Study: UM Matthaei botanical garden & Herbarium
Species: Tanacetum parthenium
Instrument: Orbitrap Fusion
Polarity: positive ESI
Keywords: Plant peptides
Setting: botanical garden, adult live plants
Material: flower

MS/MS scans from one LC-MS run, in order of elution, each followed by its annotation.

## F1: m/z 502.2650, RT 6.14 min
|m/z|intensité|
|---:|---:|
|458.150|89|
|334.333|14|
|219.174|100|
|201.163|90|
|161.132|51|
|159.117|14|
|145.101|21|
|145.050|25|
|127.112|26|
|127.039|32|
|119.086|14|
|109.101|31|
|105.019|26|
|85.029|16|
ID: Ion C24H40NO10+, likely [M+NH4]+ of C24H36O10; structure open. Estimated probability 0.97.

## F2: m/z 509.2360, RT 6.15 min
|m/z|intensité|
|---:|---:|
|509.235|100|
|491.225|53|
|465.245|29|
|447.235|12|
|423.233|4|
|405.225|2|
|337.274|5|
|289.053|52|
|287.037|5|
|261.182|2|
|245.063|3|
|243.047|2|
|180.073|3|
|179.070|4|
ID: Ion C24H38NaO10+, likely [M+Na]+ of C24H38O10; structure open. Estimated probability 0.98.

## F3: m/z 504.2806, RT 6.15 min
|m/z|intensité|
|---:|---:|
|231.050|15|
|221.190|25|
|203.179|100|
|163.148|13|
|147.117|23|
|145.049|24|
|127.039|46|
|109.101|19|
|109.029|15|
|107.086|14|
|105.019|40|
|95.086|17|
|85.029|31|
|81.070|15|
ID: Ion C24H42NO10+, likely [M+NH4]+ of C24H38O10; structure open. Likely class: Prenol lipids. Estimated probability 0.98.

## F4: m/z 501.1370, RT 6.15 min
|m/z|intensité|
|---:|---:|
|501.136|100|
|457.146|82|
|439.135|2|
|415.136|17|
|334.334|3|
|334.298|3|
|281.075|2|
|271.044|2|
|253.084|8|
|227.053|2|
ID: Ion C23H26NaO11+, likely [M+Na]+ of C23H26O11; structure open. Estimated probability 0.98.

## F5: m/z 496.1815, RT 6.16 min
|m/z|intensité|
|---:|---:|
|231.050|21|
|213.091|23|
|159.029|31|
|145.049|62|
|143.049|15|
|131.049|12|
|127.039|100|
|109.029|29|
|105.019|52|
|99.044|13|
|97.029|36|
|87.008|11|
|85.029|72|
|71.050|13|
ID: Ion C23H30NO11+, likely [M+NH4]+ of C23H26O11; structure open. Estimated probability 1.00.

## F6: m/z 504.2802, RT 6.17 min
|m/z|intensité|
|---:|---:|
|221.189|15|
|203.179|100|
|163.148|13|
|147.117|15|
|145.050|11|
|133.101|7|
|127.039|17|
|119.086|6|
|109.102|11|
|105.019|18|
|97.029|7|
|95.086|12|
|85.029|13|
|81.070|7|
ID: Ion C24H42NO10+, likely [M+NH4]+ of C24H38O10; structure open. Likely class: Prenol lipids. Estimated probability 0.98.

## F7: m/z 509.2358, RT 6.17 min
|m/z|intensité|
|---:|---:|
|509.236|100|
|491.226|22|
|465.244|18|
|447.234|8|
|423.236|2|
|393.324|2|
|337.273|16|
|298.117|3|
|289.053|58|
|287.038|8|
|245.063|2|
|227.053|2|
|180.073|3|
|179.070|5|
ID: Ion C24H38NaO10+, likely [M+Na]+ of C24H38O10; structure open. Estimated probability 0.96.

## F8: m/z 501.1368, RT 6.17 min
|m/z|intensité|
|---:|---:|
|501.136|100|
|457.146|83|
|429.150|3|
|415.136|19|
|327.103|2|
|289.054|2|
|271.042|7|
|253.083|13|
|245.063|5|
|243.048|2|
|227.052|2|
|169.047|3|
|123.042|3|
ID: Ion C23H26NaO11+, likely [M+Na]+ of C23H26O11; structure open. Estimated probability 0.97.
